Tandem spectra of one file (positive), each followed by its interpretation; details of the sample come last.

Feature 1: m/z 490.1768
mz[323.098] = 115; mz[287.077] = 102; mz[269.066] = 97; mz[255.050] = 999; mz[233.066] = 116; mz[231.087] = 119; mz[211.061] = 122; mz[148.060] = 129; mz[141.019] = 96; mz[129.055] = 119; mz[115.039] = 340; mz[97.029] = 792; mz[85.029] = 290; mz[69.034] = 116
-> Fragment formulas: 255.050 C11H11O7+, 115.039 C5H7O3+, 97.029 C5H5O2+. Likely formula C17H28O15 ([M+NH4]+, ion C17H32NO15+). Class: Organooxygen compounds. Observed at 1.9 min.

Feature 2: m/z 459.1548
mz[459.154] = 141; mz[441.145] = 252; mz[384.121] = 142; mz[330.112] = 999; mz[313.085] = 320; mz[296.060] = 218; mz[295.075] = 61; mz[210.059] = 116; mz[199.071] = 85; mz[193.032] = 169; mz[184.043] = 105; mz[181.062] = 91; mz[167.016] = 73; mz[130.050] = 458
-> Peaks explained: 441.145 C18H25N4O7S+, 330.112 C13H20N3O5S+, 313.085 C13H17N2O5S+, 130.050 C5H8NO3+. Likely formula C18H26N4O8S ([M+H]+, ion C18H27N4O8S+). Class: Carboxylic acids and derivatives. Observed at 1.9 min.

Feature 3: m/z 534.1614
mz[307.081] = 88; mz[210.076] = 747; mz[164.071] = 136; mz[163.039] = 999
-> Main product ions: 210.076 C10H12NO4+, 164.071 C9H10NO2+, 163.039 C9H7O3+. Likely formula C25H27NO12 ([M+H]+, ion C25H28NO12+). Observed at 3.7 min.

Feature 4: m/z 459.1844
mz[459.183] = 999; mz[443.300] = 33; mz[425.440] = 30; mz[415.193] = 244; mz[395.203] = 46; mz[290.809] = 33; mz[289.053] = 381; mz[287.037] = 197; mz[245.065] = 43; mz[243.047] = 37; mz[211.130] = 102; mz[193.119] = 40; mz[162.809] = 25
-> Likely formula C19H32O11 ([M+Na]+, ion C19H32NaO11+). Observed at 3.9 min.

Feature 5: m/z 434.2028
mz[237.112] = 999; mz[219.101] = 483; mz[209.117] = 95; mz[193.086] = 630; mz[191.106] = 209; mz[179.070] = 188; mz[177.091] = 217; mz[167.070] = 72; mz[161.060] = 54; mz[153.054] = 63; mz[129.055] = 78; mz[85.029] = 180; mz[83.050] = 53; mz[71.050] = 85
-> Fragments: 237.112 C13H17O4+, 219.101 C13H15O3+, 193.086 C11H13O3+, 191.106 C12H15O2+, 179.070 C10H11O3+, 177.091 C11H13O2+. Likely formula C19H28O10 ([M+NH4]+, ion C19H32NO10+). Observed at 3.9 min.

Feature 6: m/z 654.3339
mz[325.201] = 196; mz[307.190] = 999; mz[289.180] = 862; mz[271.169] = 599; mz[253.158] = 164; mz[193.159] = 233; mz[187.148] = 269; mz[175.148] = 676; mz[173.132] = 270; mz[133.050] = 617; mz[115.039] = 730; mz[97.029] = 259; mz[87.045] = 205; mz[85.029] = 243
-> Fragment formulas: 307.190 C18H27O4+, 289.180 C18H25O3+. Likely formula C29H48O15 ([M+NH4]+, ion C29H52NO15+). Observed at 3.9 min.

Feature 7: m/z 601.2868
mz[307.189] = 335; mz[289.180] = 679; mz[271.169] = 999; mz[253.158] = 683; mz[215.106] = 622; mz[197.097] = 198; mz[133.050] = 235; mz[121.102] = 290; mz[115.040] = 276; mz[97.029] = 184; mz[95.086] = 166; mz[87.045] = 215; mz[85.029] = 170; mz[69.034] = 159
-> The ion is C29H45O13+. Observed at 4.0 min.

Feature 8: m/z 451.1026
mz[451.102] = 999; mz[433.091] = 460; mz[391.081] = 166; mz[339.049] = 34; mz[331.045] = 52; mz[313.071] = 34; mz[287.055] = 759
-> Assigned ions: 433.091 C24H17O8+, 391.081 C22H15O7+, 331.045 C16H11O8+, 287.055 C15H11O6+. The ion is C24H19O9+. Observed at 4.1 min.

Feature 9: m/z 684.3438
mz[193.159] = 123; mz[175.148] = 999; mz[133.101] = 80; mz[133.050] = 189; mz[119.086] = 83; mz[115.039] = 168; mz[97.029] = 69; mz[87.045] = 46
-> Fragment formulas: 175.148 C13H19+, 133.050 C5H9O4+. Likely formula C30H50O16 ([M+NH4]+, ion C30H54NO16+). Class: Fatty Acyls. Observed at 4.2 min.

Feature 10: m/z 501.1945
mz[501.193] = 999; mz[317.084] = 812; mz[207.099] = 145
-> Fragments: 317.084 C11H18NaO9+, 207.099 C10H16NaO3+. Likely formula C21H34O12 ([M+Na]+, ion C21H34NaO12+). Observed at 4.3 min.
Possible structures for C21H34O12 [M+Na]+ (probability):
- 0.16 CC(C)(O)C1CC=C(C(=O)OC2OC(COC3OCC(O)C(O)C3O)C(O)C(O)C2O)CC1
- 0.84 none of these

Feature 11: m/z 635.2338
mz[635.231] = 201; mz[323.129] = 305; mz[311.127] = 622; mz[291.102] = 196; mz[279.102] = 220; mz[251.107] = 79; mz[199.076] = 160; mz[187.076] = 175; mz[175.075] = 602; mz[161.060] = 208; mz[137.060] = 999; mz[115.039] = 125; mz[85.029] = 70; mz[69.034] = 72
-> Fragments: 311.127 C19H19O4+, 175.075 C11H11O2+, 137.060 C8H9O2+. The ion is C31H39O14+. Observed at 4.3 min.

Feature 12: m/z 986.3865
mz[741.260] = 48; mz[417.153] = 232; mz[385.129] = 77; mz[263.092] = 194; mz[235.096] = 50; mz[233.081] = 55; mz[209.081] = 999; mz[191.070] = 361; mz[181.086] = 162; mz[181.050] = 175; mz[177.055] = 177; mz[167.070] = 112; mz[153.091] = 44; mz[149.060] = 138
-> Assigned ions: 263.092 C14H15O5+, 209.081 C11H13O4+, 191.070 C11H11O3+, 181.086 C10H13O3+, 181.050 C9H9O4+, 177.055 C10H9O3+. Likely formula C45H60O23 ([M+NH4]+, ion C45H64NO23+). Class: Lignan glycosides. Observed at 4.4 min.

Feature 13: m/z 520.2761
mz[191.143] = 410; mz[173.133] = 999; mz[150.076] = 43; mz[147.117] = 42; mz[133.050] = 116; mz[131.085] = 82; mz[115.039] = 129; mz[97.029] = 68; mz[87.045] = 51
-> Fragments: 191.143 C13H19O+, 173.133 C13H17+. Level 3: related to the [M+NH4]+ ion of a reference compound, CC(O)C=CC1C(C)CC(OC2OC(COC3OCC(O)(CO)C3O)C(O)C(O)C2O)CC1(C)C, with -H4 (-4.0313 Da). Likely C24H38O11, observed as [M+NH4]+. The scaffold is a hypothesis. Observed at 4.4 min.

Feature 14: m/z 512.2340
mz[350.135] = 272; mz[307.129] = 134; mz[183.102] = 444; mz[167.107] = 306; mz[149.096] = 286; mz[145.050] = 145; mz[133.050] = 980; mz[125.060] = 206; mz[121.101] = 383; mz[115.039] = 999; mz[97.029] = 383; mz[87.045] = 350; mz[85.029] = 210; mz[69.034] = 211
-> Assigned ions: 183.102 C10H15O3+, 133.050 C5H9O4+, 115.039 C5H7O3+. Likely formula C21H34O13 ([M+NH4]+, ion C21H38NO13+). Observed at 4.4 min.

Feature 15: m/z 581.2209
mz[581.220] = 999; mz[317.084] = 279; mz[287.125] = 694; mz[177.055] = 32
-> Peaks explained: 317.084 C11H18NaO9+, 287.125 C15H20NaO4+, 177.055 C10H9O3+. The ion is C26H38NaO13+. Observed at 4.5 min.

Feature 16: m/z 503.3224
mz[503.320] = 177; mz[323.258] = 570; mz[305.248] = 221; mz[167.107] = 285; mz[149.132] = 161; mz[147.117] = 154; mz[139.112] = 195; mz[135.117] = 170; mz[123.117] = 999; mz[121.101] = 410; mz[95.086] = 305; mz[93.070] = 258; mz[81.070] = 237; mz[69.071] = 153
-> Fragment formulas: 323.258 C20H35O3+, 167.107 C10H15O2+, 123.117 C9H15+, 121.101 C9H13+, 95.086 C7H11+, 93.070 C7H9+. The ion is C26H47O9+. Observed at 4.8 min.

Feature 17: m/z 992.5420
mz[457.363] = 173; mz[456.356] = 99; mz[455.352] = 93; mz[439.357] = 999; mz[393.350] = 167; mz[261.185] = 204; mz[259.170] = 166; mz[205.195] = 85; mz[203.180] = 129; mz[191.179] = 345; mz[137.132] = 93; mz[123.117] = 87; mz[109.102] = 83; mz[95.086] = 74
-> Peaks explained: 439.357 C30H47O2+, 261.185 C17H25O2+, 259.170 C17H23O2+, 203.180 C15H23+, 191.179 C14H23+, 137.132 C10H17+. Likely formula C48H78O20 ([M+NH4]+, ion C48H82NO20+). Observed at 5.2 min.

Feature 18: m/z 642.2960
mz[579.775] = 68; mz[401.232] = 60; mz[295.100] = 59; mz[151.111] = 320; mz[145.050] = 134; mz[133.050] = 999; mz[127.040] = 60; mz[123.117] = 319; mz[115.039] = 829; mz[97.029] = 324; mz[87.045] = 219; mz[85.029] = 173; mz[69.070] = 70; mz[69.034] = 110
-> Fragment formulas: 151.111 C10H15O+, 133.050 C5H9O4+, 115.039 C5H7O3+, 97.029 C5H5O2+. Likely formula C27H44O16 ([M+NH4]+, ion C27H48NO16+). Observed at 5.3 min.

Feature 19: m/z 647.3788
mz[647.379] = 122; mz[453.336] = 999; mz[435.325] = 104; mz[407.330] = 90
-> Peaks explained: 453.336 C30H45O3+, 435.325 C30H43O2+. [M+H]+, C36H54O10, CC1(C(=O)O)CCC2(C)CCC3(C)C(=CC(=O)C4C5(C)CCC(OC6OC(C(=O)O)C(O)C(O)C6O)C(C)(C)C5CCC43C)C2C1, Monoglucuronylglycyrrhetinic acid [level 2] A positional isomer or stereoisomer could give the same spectrum. Observed at 5.5 min.

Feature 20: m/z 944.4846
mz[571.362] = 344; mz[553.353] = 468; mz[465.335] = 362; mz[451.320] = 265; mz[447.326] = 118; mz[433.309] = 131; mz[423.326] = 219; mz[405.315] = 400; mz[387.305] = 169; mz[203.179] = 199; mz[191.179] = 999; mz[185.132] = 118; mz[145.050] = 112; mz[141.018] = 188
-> Assigned ions: 553.353 C34H49O6+, 405.315 C29H41O+, 191.179 C14H23+. Likely formula C46H70O19 ([M+NH4]+, ion C46H74NO19+). Observed at 5.5 min.

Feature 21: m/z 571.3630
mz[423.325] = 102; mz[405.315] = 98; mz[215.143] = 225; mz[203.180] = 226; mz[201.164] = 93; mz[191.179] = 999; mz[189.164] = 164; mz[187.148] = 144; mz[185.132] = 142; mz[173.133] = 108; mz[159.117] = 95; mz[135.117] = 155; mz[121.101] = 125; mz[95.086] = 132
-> Assigned ions: 215.143 C15H19O+, 203.180 C15H23+, 191.179 C14H23+, 189.164 C14H21+, 187.148 C14H19+, 135.117 C10H15+. The ion is C34H51O7+. Observed at 5.5 min.

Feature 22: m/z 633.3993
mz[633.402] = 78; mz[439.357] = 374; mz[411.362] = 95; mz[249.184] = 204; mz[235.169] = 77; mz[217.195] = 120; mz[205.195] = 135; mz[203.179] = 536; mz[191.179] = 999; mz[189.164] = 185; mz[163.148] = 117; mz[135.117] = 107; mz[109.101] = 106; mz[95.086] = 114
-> Fragment formulas: 439.357 C30H47O2+, 203.179 C15H23+, 191.179 C14H23+. [M+H]+ of C36H56O9: Calenduloside E, CC1(C)CCC2(C(=O)O)CCC3(C)C(=CCC4C5(C)CCC(OC6OC(C(=O)O)C(O)C(O)C6O)C(C)(C)C5CCC43C)C2C1, or an isomer much like it. Observed at 5.8 min.
Possible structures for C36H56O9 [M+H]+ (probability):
- 0.29 Calenduloside E, CC1(C)CCC2(C(=O)O)CCC3(C)C(=CCC4C5(C)CCC(OC6OC(C(=O)O)C(O)C(O)C6O)C(C)(C)C5CCC43C)C2C1
- 0.17 CC1CCC2(C(=O)O)CCC3(C)C(=CCC4C5(C)CCC(OC(=O)C(O)C(O)C(O)C(O)C=O)C(C)(C)C5CCC43C)C2C1C
- 0.54 none of these

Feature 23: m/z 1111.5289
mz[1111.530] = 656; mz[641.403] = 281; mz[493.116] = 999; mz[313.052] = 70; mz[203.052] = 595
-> Fragments: 641.403 C36H58NaO8+, 493.116 C17H26NaO15+, 203.052 C6H12NaO6+. Likely formula C53H84O23 ([M+Na]+, ion C53H84NaO23+). Class: Prenol lipids. Observed at 5.9 min.
Possible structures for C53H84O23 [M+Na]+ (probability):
- 0.13 CC1(C)CCC2(C(=O)OC3OC(CO)C(O)C(O)C3O)CCC3(C)C(=CCC4C5(C)CCC(OC6OC(C(=O)O)C(O)C(OC7OC(CO)C(O)C(O)C7O)C6OC6OC(CO)C(O)C6O)C(C)(C)C5CCC43C)C2C1
- 0.11 Kalopanax-Saponin F, CC1(C)CCC2(C(=O)OC3OC(CO)C(O)C(O)C3O)CCC3(C)C(=CCC4C5(C)CCC(OC6OC(C(=O)O)C(O)C(OC7OC(CO)C(O)C(O)C7O)C6OC6OCC(O)C(O)C6O)C(C)(C)C5CCC43C)C2C1
- 0.05 CC1(C)CCC2(C(=O)OC3OC(CO)C(O)C(O)C3O)CCC3(C)C(=CCC4C5(C)CCC(OC6OC(C(=O)O)C(O)C(OC7OCC(O)C(O)C7O)C6OC6OC(CO)C(O)C(O)C6O)C(C)(C)C5CCC43C)C2C1
- 0.04 Stipuleanoside r2, CC1(C)CCC2(C(=O)OC3OC(CO)C(O)C(O)C3O)CCC3(C)C(=CCC4C5(C)CCC(OC6OC(C(=O)O)C(OC7OC(CO)C(O)C7O)C(OC7OC(CO)C(O)C(O)C7O)C6O)C(C)(C)C5CCC43C)C2C1
- 0.67 none of these

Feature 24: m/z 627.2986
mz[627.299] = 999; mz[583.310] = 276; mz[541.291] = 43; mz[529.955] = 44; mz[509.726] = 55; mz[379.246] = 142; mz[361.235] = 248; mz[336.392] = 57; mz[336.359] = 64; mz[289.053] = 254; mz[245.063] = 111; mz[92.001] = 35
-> Peaks explained: 583.310 C28H48NaO11+, 379.246 C20H36NaO5+, 361.235 C20H34NaO4+, 289.053 C9H14NaO9+, 245.063 C8H14NaO7+. Likely formula C29H48O13 ([M+Na]+, ion C29H48NaO13+). Class: Prenol lipids. Observed at 5.9 min.

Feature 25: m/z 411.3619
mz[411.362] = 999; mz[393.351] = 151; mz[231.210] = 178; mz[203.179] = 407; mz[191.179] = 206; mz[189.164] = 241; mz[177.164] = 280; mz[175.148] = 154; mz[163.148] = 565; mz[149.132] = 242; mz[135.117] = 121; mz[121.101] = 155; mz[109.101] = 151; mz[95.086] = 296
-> Fragment formulas: 203.179 C15H23+, 189.164 C14H21+, 177.164 C13H21+, 163.148 C12H19+, 149.132 C11H17+, 95.086 C7H11+. The ion is C29H47O+. Class: Prenol lipids. Observed at 6.0 min.

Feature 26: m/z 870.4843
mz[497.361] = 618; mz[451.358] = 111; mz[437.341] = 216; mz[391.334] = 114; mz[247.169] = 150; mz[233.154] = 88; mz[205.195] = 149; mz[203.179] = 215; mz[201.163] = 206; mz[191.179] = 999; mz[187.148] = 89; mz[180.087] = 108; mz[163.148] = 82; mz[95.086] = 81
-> Peaks explained: 497.361 C32H49O4+, 191.179 C14H23+. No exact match. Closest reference: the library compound, COC(=O)C1(C)CCC2(C(=O)OC3OC(CO)C(O)C(O)C3O)CCC3(C)C(=CCC4C5(C)CCC(OC6OC(C(=O)O)C(O)C(O)C6O)C(C)(C)C5CCC43C)C2C1 ([M+NH4]+ 856.4689), shifted by +14.0157 (+CH2). Formula C44H68O16, [M+NH4]+. The formula is firmer than the structure. Observed at 6.1 min.

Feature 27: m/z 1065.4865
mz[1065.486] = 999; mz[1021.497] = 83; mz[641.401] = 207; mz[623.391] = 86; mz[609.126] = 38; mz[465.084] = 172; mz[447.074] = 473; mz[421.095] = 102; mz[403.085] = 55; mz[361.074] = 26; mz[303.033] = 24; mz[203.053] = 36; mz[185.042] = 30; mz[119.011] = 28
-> Main product ions: 641.401 C36H58NaO8+, 447.074 C15H20NaO14+. Likely formula C51H78O22 ([M+Na]+, ion C51H78NaO22+). Observed at 6.1 min.

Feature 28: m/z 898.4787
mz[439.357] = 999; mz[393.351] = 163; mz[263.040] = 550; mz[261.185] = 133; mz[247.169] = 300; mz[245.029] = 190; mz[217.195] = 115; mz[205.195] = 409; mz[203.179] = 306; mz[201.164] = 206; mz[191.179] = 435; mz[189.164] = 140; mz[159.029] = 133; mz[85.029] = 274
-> Fragments: 439.357 C30H47O2+, 205.195 C15H25+, 203.179 C15H23+, 191.179 C14H23+. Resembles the [M+NH4]+ spectrum of Zingibroside R1 (CC1(C)CCC2(C(=O)O)CCC3(C)C(=CCC4C5(C)CCC(OC6OC(C(=O)O)C(O)C(O)C6OC6OC(CO)C(O)C(O)C6O)C(C)(C)C5CCC43C)C2C1, m/z 812.4791); the precursor differs by +C3H2O3. Likely C45H68O17, observed as [M+NH4]+. The link is tentative. Observed at 6.1 min.

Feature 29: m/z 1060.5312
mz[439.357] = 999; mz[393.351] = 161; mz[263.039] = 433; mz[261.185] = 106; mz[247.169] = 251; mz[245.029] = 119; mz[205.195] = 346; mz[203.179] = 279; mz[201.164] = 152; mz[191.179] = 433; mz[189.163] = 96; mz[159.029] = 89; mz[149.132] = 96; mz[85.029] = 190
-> Fragments: 439.357 C30H47O2+, 263.039 C9H11O9+, 205.195 C15H25+, 191.179 C14H23+. Likely formula C51H78O22 ([M+NH4]+, ion C51H82NO22+). Class: Prenol lipids. Observed at 6.2 min.

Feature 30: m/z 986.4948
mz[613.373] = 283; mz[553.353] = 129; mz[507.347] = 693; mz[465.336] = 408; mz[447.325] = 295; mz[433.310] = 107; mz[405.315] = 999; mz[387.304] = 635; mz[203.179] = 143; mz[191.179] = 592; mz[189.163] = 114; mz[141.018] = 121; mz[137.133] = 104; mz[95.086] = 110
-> Assigned ions: 507.347 C33H47O4+, 465.336 C31H45O3+, 447.325 C31H43O2+, 405.315 C29H41O+, 387.304 C29H39+, 191.179 C14H23+. Likely formula C48H72O20 ([M+NH4]+, ion C48H76NO20+). Observed at 6.4 min.

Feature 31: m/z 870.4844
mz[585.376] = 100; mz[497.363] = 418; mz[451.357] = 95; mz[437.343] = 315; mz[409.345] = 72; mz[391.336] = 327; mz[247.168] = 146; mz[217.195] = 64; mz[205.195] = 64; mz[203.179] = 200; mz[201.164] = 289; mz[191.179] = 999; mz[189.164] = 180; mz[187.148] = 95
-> Fragment formulas: 497.363 C32H49O4+, 437.343 C30H45O2+, 391.336 C29H43+, 203.179 C15H23+, 201.164 C15H21+, 191.179 C14H23+. Likely formula C44H68O16 ([M+NH4]+, ion C44H72NO16+). Class: Prenol lipids. Observed at 6.5 min.
Possible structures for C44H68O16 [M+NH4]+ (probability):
- 0.07 CC(=O)OC1CC(C)(C(=O)O)CC2C3=CCC4C5(C)CCC(OC6OC(C(=O)O)C(O)C(O)C6OC6OC(CO)C(O)C(O)C6O)C(C)(C)C5CCC4(C)C3(C)CCC12C
- 0.03 CC(=O)OCC1(C)CCC2(C(=O)OC3OC(CO)C(O)C(O)C3O)CCC3(C)C(=CCC4C5(C)CCC(OC6OC(C(=O)O)C(O)C(O)C6O)C(C)(C)C5CCC43C)C2C1 (in silico)
- 0.90 none of these

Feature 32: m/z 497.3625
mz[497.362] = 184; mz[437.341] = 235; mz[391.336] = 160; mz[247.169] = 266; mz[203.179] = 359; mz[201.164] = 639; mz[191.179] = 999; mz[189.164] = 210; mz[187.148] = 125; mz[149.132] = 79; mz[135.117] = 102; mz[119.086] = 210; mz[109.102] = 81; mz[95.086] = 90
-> Main product ions: 201.164 C15H21+, 191.179 C14H23+. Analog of Ursolic acid 3-acetate (CC(=O)OC1CCC2(C)C(CCC3(C)C2CC=C2C4C(C)C(C)CCC4(C(=O)O)CCC23C)C1(C)C); mass difference -2.0157, -H2. That gives C32H48O4 ([M+H]+). Likely change: two fewer hydrogens (one more ring or double bond). The formula is firmer than the structure. Observed at 6.6 min.

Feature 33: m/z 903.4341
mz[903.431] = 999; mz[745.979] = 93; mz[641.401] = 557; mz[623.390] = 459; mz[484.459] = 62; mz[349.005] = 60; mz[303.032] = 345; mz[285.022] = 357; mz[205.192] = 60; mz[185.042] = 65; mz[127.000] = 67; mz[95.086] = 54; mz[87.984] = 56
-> Likely formula C45H68O17 ([M+Na]+, ion C45H68NaO17+). Class: Prenol lipids. This ion alone may not settle the call. Observed at 6.6 min.

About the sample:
Organism: Pereskia grandifolia
Mass spectrometer: Orbitrap Fusion
Sample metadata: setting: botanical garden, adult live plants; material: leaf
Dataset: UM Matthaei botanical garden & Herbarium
